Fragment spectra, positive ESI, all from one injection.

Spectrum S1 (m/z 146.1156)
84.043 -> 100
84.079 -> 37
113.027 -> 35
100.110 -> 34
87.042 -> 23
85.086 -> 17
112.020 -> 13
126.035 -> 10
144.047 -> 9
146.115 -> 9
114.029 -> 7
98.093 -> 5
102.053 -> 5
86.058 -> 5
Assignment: Ion formula C7H16NO2+; adduct and structure open. Likely class: Carboxylic acids and derivatives. Eluted at 0.3 min.
Peaks: 84.043 C4H6NO+ | 84.079 C5H10N+ | 86.058 C4H8NO+ | 87.042 C4H7O2+ | 100.110 C6H14N+ | 102.053 C4H8NO2+ | 146.115 C7H16NO2+ precursor

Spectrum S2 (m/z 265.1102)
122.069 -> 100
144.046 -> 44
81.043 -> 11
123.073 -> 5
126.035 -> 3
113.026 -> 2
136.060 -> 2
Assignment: Thiamine, C12H17N4OS, [M]+, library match (level 2). SMILES c1nc(C)[nH]c(=N)c1C[n+]1csc(CCO)c1C. Belongs to Diazines. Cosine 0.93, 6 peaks. Eluted at 0.3 min.
Peaks: 81.043 C4H5N2+ | 122.069 C6H8N3+ | 126.035 C6H8NS+ | 144.046 C6H10NOS+

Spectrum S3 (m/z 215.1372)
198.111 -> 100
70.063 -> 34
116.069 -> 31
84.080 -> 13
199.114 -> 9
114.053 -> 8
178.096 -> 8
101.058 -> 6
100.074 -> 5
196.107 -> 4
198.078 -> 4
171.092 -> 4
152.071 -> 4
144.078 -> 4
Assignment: Ion C10H19N2O3+, likely [M+H]+ of C10H18N2O3; structure open. Likely class: Carboxylic acids and derivatives. Eluted at 0.4 min.
Ranked candidates for C10H18N2O3 [M+H]+: 1-(4-amino-2-methylbutanoyl)pyrrolidine-2-carboxylic acid, CC(CCN)C(=O)N1CCCC1C(=O)O, p=7% | 1-(5-aminopentanoyl)pyrrolidine-2-carboxylic acid, NCCCCC(=O)N1CCCC1C(=O)O (in silico), p=6% | not listed, p=87%
Peaks: 70.063 C4H8N+ | 84.080 C5H10N+ | 100.074 C5H10NO+ | 101.058 C5H9O2+ | 114.053 C5H8NO2+ | 116.069 C5H10NO2+ | 198.111 C10H16NO3+

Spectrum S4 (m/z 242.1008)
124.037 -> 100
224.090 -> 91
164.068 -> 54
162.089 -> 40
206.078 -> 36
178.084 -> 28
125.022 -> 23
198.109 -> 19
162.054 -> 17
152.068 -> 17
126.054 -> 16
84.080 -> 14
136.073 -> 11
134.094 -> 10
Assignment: Ion formula probably C11H16NO5+. Eluted at 0.4 min.
Peaks: 84.080 C5H10N+ | 124.037 C6H6NO2+ | 125.022 C6H5O3+ | 126.054 C6H8NO2+ | 134.094 C9H12N+ | 136.073 C8H10NO+ | 152.068 C8H10NO2+ | 162.054 C9H8NO2+ | 162.089 C10H12NO+ | 164.068 C9H10NO2+ | 178.084 C10H12NO2+ | 198.109 C10H16NO3+ | 206.078 C11H12NO3+ | 224.090 C11H14NO4+

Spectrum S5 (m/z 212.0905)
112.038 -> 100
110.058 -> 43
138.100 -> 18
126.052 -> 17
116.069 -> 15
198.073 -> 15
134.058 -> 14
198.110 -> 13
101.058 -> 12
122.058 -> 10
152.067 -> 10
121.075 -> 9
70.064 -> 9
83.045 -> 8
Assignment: Ion formula C10H14NO4+; adduct and structure open. Eluted at 0.4 min.
Peaks: 70.064 C4H8N+ | 101.058 C5H9O2+ | 110.058 C6H8NO+ | 112.038 C5H6NO2+ | 116.069 C5H10NO2+ | 122.058 C7H8NO+ | 134.058 C8H8NO+ | 198.073 C9H12NO4+

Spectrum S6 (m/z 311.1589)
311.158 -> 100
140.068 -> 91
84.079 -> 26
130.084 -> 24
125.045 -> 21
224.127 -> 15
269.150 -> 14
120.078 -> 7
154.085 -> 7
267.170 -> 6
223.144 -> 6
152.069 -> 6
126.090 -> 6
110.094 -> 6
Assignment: Ion C15H23N2O5+, likely [M+H]+ of C15H22N2O5; structure open. Likely class: Carboxylic acids and derivatives. Eluted at 1.0 min.
Ranked candidates for C15H22N2O5 [M+H]+: COc1cn(CCCCC(NC(C)=O)C(=O)O)c(C)cc1=O (in silico), p=7% | CCc1c(O)c(=O)ccn1CCCCC(NC(C)=O)C(=O)O (in silico), p=3% | not listed, p=90%
Peaks: 84.079 C5H10N+ | 110.094 C7H12N+ | 120.078 C8H10N+ | 126.090 C7H12NO+ | 130.084 C6H12NO2+ | 140.068 C7H10NO2+ | 152.069 C8H10NO2+ | 154.085 C8H12NO2+ | 224.127 C12H18NO3+ | 267.170 C14H23N2O3+ | 311.158 C15H23N2O5+ precursor

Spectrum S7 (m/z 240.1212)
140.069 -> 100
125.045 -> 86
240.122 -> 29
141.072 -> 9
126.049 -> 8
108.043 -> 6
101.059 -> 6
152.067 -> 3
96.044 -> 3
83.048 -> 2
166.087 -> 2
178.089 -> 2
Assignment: Ion C12H18NO4+, likely [M+H]+ of C12H17NO4; structure open. Eluted at 1.2 min.
Peaks: 101.059 C5H9O2+ | 108.043 C6H6NO+ | 140.069 C7H10NO2+ | 240.122 C12H18NO4+ precursor

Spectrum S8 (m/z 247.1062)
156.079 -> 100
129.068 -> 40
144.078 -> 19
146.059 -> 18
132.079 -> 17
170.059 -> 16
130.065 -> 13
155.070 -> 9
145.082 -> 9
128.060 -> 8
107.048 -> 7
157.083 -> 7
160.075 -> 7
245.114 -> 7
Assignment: Ion C13H15N2O3+, likely [M+H]+ of C13H14N2O3; structure open. Eluted at 1.4 min.
Ranked candidates for C13H14N2O3 [M+H]+: O=C(O)C1Cc2c([nH]c3ccccc23)C(CO)N1, p=38% | 3-(2-acetyl-1H-indol-3-yl)-2-aminopropanoic acid, CC(=O)c1[nH]c2ccccc2c1CC(N)C(=O)O, p=4% | 3-(3-acetylindol-3-yl)-2-aminopropanoic acid, CC(=O)C1(CC(N)C(=O)O)C=Nc2ccccc21, p=3% | not listed, p=55%
Peaks: 107.048 C7H7O+ | 129.068 C10H9+ | 130.065 C9H8N+ | 132.079 C9H10N+ | 144.078 C10H10N+ | 146.059 C9H8NO+ | 156.079 C11H10N+ | 160.075 C10H10NO+ | 170.059 C11H8NO+

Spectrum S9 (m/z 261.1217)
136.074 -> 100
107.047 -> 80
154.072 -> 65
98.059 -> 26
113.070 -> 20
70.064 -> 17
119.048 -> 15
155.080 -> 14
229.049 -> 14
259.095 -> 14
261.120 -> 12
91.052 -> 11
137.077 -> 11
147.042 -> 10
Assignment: Formula C14H16N2O3, ion [M+H]+. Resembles cyclo(tyrosyl-prolyl) (N1=C(O)C2CCCN2C(=O)C1Cc1ccc(O)cc1) but not peak for peak; possibly an isomer. Compound class: Carboxylic acids and derivatives. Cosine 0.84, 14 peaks. Eluted at 1.5 min.
Peaks: 70.064 C4H8N+ | 91.052 C7H7+ | 98.059 C5H8NO+ | 107.047 C7H7O+ | 113.070 C5H9N2O+ | 119.048 C8H7O+ | 136.074 C8H10NO+ | 147.042 C9H7O2+ | 155.080 C7H11N2O2+ | 261.120 C14H17N2O3+ precursor

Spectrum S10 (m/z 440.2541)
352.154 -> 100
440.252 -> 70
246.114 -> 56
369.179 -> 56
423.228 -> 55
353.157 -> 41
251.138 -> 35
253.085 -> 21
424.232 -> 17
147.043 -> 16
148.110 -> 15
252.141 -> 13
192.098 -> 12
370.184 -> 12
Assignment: Ion C20H39N3NaO4S+; neutral C20H39N3O4S, RDBE 3; structure open. Eluted at 2.3 min.
Peaks: 147.043 C9H7O2+ | 148.110 C10H14N+ | 246.114 C11H20NO3S+ | 251.138 C10H23N2O3S+ | 253.085 C11H18NaO3S+ | 352.154 C16H27NNaO4S+ | 369.179 C16H30N2NaO4S+ | 423.228 C20H36N2NaO4S+ | 440.252 C20H39N3NaO4S+ precursor

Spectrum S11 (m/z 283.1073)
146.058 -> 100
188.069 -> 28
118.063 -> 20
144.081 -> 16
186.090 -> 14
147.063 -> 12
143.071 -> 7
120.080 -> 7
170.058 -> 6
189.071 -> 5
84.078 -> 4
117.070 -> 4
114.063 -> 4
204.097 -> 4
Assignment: Ion formula C16H15N2O3+; adduct and structure open. Eluted at 2.4 min.
Ranked candidates for C16H15N2O3 [M]+: O=C(O)C(Cc1c[nH]c2ccccc12)[n+]1cccc(O)c1 (in silico), p=23% | not listed, p=77%
Peaks: 118.063 C8H8N+ | 120.080 C8H10N+ | 146.058 C9H8NO+ | 170.058 C11H8NO+ | 186.090 C12H12NO+ | 188.069 C11H10NO2+

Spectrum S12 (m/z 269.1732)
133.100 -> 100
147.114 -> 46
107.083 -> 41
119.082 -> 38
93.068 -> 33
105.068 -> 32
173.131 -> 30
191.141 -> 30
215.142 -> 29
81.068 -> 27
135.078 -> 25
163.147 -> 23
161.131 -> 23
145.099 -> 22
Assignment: Ion formula C15H25O4+; adduct and structure open. Likely class: Prenol lipids. Eluted at 2.6 min.
Ranked candidates for C15H24O4 [M+H]+: Deoxydihydro-artemisinin, CC1CCC2C(C)C(O)OC3OC4(C)CCC1C32O4, p=6% | CC1CCC2C(C)COC3OC4(C)CCC1C32OO4, p=4% | not listed, p=90%
Peaks: 81.068 C6H9+ | 93.068 C7H9+ | 105.068 C8H9+ | 107.083 C8H11+ | 133.100 C10H13+ | 135.078 C9H11O+ | 145.099 C11H13+ | 161.131 C12H17+ | 163.147 C12H19+ | 173.131 C13H17+ | 191.141 C13H19O+ | 215.142 C15H19O+

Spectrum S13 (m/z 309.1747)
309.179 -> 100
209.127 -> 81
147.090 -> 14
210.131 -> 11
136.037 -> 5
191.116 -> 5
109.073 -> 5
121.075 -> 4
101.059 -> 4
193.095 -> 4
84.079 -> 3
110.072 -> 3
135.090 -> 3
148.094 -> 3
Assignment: No confident match or formula. Eluted at 2.6 min.

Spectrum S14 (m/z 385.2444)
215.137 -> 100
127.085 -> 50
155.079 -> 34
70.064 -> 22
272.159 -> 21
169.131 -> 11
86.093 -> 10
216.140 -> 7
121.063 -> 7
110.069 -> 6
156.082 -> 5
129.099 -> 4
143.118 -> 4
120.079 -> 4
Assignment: Ion C18H33N4O5+, likely [M+H]+ of C18H32N4O5; structure open. Likely class: Polypeptides. Eluted at 2.7 min.
Ranked candidates for C18H32N4O5 [M+H]+: CCC(C)C(N)C(=O)NCC(=O)N1CCCC1C(=O)NC(C(=O)O)C(C)C (in silico), p=11% | CC(C)CC(N)C(=O)NCC(=O)N1CCCC1C(=O)NC(C(=O)O)C(C)C (in silico), p=11% | not listed, p=78%
Peaks: 70.064 C4H8N+ | 110.069 C5H8N3+ | 121.063 C8H9O+ | 127.085 C6H11N2O+ | 155.079 C7H11N2O2+ | 169.131 C9H17N2O+ | 215.137 C10H19N2O3+

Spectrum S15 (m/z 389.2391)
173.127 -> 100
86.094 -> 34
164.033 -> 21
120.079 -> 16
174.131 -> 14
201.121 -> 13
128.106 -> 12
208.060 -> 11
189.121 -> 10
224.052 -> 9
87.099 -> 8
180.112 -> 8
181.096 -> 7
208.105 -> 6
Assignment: Ion C17H33N4O6+, likely [M+H]+ of C17H32N4O6; structure open. Eluted at 2.8 min.
Peaks: 120.079 C8H10N+ | 128.106 C7H14NO+ | 164.033 C8H6NO3+ | 173.127 C8H17N2O2+ | 180.112 C9H14N3O+ | 181.096 C9H13N2O2+ | 189.121 C8H17N2O3+ | 201.121 C9H17N2O3+ | 208.060 C10H10NO4+ | 208.105 C10H14N3O2+

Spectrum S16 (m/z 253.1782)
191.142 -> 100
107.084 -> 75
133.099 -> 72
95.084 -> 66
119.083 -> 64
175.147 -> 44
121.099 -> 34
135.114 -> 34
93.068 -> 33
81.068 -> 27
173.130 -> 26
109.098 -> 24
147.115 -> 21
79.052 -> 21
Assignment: Ion formula C15H25O3+; adduct and structure open. Eluted at 2.9 min.
Peaks: 81.068 C6H9+ | 93.068 C7H9+ | 95.084 C7H11+ | 107.084 C8H11+ | 119.083 C9H11+ | 121.099 C9H13+ | 133.099 C10H13+ | 147.115 C11H15+ | 173.130 C13H17+ | 175.147 C13H19+ | 191.142 C13H19O+

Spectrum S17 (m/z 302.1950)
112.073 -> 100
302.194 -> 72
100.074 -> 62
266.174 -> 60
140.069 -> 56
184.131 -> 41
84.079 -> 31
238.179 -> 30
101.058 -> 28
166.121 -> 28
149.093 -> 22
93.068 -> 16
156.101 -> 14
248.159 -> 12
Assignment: Ion C15H28NO5+, likely [M+H]+ of C15H27NO5; structure open. Eluted at 2.9 min.
Peaks: 84.079 C5H10N+ | 93.068 C7H9+ | 100.074 C5H10NO+ | 101.058 C5H9O2+ | 112.073 C6H10NO+ | 140.069 C7H10NO2+ | 149.093 C10H13O+ | 156.101 C8H14NO2+ | 166.121 C10H16NO+ | 184.131 C10H18NO2+ | 238.179 C14H24NO2+ | 266.174 C15H24NO3+ | 302.194 C15H28NO5+ precursor

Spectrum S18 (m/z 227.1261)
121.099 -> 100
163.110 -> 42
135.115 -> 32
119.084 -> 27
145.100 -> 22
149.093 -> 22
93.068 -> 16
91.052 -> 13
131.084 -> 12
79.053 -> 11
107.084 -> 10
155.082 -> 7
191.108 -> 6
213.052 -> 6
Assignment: Ion C12H19O4+, likely [M+H]+ of C12H18O4; structure open. Eluted at 2.9 min.
Ranked candidates for C12H18O4 [M+H]+: 12-hydroxyjasmonic acid, O=C(O)CC1CCC(=O)C1CC=CCCO, p=16% | 5-[4-(5-oxooxolan-2-yl)butyl]oxolan-2-one, O=C1CCC(CCCCC2CCC(=O)O2)O1, p=10% | 3-(2-oxo-1-oxaspiro[4.5]decan-4-yl)propanoic acid, O=C(O)CCC1CC(=O)OC12CCCCC2, p=3% | not listed, p=71%
Peaks: 79.053 C6H7+ | 91.052 C7H7+ | 93.068 C7H9+ | 107.084 C8H11+ | 119.084 C9H11+ | 121.099 C9H13+ | 131.084 C10H11+ | 135.115 C10H15+ | 145.100 C11H13+ | 149.093 C10H13O+ | 163.110 C11H15O+

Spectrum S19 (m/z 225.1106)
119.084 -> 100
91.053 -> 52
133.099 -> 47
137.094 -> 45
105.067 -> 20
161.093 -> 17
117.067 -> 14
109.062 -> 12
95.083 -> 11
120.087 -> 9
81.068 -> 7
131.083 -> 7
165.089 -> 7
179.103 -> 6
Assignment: Ion formula C12H17O4+; adduct and structure open. Eluted at 3.0 min.
Peaks: 81.068 C6H9+ | 91.053 C7H7+ | 119.084 C9H11+ | 131.083 C10H11+ | 133.099 C10H13+ | 137.094 C9H13O+ | 161.093 C11H13O+ | 165.089 C10H13O2+ | 179.103 C11H15O2+

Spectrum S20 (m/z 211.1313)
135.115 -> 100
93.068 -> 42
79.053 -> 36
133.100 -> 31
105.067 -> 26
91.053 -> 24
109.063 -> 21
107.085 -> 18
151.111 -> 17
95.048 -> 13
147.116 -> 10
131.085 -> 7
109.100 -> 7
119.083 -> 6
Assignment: Ion formula C12H19O3+; adduct and structure open. Eluted at 3.0 min.
Ranked candidates for C12H18O3 [M+H]+: Jasmonic acid, CCC=CCC1C(=O)CCC1CC(=O)O, p=18% | not listed, p=82%
Peaks: 79.053 C6H7+ | 91.053 C7H7+ | 93.068 C7H9+ | 95.048 C6H7O+ | 107.085 C8H11+ | 109.063 C7H9O+ | 109.100 C8H13+ | 119.083 C9H11+ | 131.085 C10H11+ | 133.100 C10H13+ | 135.115 C10H15+ | 147.116 C11H15+ | 151.111 C10H15O+

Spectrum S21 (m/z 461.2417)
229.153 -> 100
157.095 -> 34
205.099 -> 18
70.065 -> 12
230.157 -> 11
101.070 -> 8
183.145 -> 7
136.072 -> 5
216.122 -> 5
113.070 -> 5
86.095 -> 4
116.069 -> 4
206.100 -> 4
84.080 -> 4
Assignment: Ion C20H37N4O6S+, likely [M+H]+ of C20H36N4O6S; structure open. Likely class: Carboxylic acids and derivatives. Eluted at 3.0 min.
Ranked candidates for C20H36N4O6S [M+H]+: CCC(C)C(NC(=O)C1CCCN1C(=O)C(CCSC)NC(=O)C(N)C(C)O)C(=O)O (in silico), p=11% | CSCCC(NC(=O)C(N)C(C)O)C(=O)N1CCCC1C(=O)NC(CC(C)C)C(=O)O (in silico), p=5% | not listed, p=84%
Peaks: 70.065 C4H8N+ | 101.070 C4H9N2O+ | 113.070 C5H9N2O+ | 157.095 C7H13N2O2+ | 216.122 C10H18NO4+ | 229.153 C11H21N2O3+

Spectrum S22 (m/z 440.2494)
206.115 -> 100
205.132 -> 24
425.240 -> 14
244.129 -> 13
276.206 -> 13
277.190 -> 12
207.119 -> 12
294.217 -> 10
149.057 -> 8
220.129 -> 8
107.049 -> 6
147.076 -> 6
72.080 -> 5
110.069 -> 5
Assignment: Ion C25H34N3O4+, likely [M+H]+ of C25H33N3O4; structure open. Eluted at 3.1 min.
Ranked candidates for C25H33N3O4 [M+H]+: O=C(C=Cc1ccc(O)cc1)NCCCCNCCCNC(=O)CCc1ccc(O)cc1 (in silico), p=16% | not listed, p=84%
Peaks: 72.080 C4H10N+ | 107.049 C7H7O+ | 110.069 C5H8N3+ | 149.057 C9H9O2+ | 205.132 C12H17N2O+ | 206.115 C12H16NO2+ | 220.129 C13H18NO2+

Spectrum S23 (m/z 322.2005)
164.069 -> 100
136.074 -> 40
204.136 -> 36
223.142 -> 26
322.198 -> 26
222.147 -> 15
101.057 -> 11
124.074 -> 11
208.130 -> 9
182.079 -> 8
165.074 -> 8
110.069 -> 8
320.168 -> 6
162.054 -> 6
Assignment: Ion formula C18H28NO4+; adduct and structure open. Eluted at 3.1 min.
Peaks: 101.057 C5H9O2+ | 124.074 C7H10NO+ | 136.074 C8H10NO+ | 162.054 C9H8NO2+ | 164.069 C9H10NO2+ | 182.079 C9H12NO3+ | 204.136 C13H18NO+ | 208.130 C12H18NO2+ | 222.147 C13H20NO2+ | 322.198 C18H28NO4+ precursor

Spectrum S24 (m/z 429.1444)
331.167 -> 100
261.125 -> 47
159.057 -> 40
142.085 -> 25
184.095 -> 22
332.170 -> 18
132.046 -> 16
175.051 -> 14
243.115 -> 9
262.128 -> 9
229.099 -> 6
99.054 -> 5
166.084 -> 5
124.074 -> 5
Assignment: Ion C15H30N2O8PS+, likely [M+H]+ of C15H29N2O8PS; structure open. Likely class: Carboxylic acids and derivatives. Eluted at 3.1 min.
Ranked candidates for C15H29N2O8PS [M+H]+: butanoyl-4'-phosphopantetheine, CCCC(=O)SCCNC(=O)CCNC(=O)C(O)C(C)(C)COP(=O)(O)O, p=47% | not listed, p=53%
Peaks: 99.054 C4H7N2O+ | 124.074 C7H10NO+ | 132.046 C5H10NOS+ | 142.085 C7H12NO2+ | 166.084 C9H12NO2+ | 184.095 C9H14NO3+ | 261.125 C11H21N2O3S+ | 331.167 C15H27N2O4S+

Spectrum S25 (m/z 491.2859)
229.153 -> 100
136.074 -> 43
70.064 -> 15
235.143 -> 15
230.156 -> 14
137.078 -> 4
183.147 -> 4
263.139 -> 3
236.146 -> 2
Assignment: Ion formula C25H39N4O6+; adduct and structure open. Likely class: Carboxylic acids and derivatives. Eluted at 3.2 min.
Peaks: 70.064 C4H8N+ | 136.074 C8H10NO+ | 183.147 C10H19N2O+ | 229.153 C11H21N2O3+ | 235.143 C13H19N2O2+

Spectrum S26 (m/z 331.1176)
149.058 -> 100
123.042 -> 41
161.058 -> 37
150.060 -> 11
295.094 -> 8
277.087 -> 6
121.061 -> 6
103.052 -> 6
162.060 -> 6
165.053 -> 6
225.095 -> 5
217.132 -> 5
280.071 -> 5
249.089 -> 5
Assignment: Ion C18H19O6+, likely [M+H]+ of C18H18O6; structure open. Likely class: Furanoid lignans. Eluted at 3.2 min.
Ranked candidates for C18H18O6 [M+H]+: 3,4-bis[(3,4-dihydroxyphenyl)methyl]oxolan-2-one, O=C1OCC(Cc2ccc(O)c(O)c2)C1Cc1ccc(O)c(O)c1, p=13% | O=C1OCC(Cc2cc(O)cc(O)c2)C1Cc1cc(O)cc(O)c1 (in silico), p=6% | not listed, p=81%
Peaks: 103.052 C8H7+ | 123.042 C7H7O2+ | 149.058 C9H9O2+ | 161.058 C10H9O2+ | 165.053 C9H9O3+ | 249.089 C17H13O2+ | 295.094 C18H15O4+

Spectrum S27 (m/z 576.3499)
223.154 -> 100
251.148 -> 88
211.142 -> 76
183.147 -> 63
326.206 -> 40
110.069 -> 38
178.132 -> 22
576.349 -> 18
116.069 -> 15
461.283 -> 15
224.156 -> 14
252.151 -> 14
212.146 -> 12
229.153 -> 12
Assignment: Ion C28H46N7O6+, likely [M+H]+ of C28H45N7O6; structure open. Likely class: Polypeptides. Eluted at 3.2 min.
Ranked candidates for C28H45N7O6 [M+H]+: CC(C)CC(NC(=O)C1CCCN1C(=O)C(CC(C)C)NC(=O)C(N)Cc1cnc[nH]1)C(=O)N1CCCC1C(=O)O, p=30% | CC(C)CC(N)C(=O)NC(Cc1cnc[nH]1)C(=O)N1CCCC1C(=O)NC(CC(C)C)C(=O)N1CCCC1C(=O)O (in silico), p=4% | not listed, p=66%
Peaks: 110.069 C5H8N3+ | 116.069 C5H10NO2+ | 178.132 C10H16N3+ | 183.147 C10H19N2O+ | 211.142 C11H19N2O2+ | 223.154 C11H19N4O+ | 229.153 C11H21N2O3+ | 576.349 C28H46N7O6+ precursor

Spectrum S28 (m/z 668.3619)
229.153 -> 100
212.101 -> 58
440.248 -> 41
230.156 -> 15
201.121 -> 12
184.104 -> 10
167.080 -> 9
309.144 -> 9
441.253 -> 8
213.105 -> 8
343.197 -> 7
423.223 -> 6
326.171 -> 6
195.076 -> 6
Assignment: Ion C30H50N7O10+, likely [M+H]+ of C30H49N7O10; structure open. Likely class: Peptidomimetics. Eluted at 3.3 min.
Peaks: 167.080 C8H11N2O2+ | 201.121 C9H17N2O3+ | 212.101 C9H14N3O3+ | 229.153 C11H21N2O3+ | 343.197 C20H27N2O3+

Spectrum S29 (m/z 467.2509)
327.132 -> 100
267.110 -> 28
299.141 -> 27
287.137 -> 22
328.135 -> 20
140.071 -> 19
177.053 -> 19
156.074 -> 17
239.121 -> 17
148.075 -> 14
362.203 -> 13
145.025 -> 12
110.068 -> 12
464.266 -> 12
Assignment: No confident match or formula. Eluted at 3.4 min.

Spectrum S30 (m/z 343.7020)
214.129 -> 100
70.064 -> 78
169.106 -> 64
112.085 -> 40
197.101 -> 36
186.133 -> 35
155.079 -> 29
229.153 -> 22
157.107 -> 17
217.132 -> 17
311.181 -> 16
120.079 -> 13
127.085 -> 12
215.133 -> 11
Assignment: Unassigned. Eluted at 3.4 min.

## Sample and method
Source: Mus musculus
Acquired on: maXis
Study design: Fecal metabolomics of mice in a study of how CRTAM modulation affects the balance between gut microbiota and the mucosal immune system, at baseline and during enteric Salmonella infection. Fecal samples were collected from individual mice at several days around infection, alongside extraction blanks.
Time: day 10
Method: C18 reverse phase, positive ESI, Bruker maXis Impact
Sex: female
Treatment: Salmonella infection
Extract: 50% methanol
Health: healthy
Material: feces
Dataset: SEED - Mouse Fecal Samples
Keywords: mouse, fecal, CMI, SEED
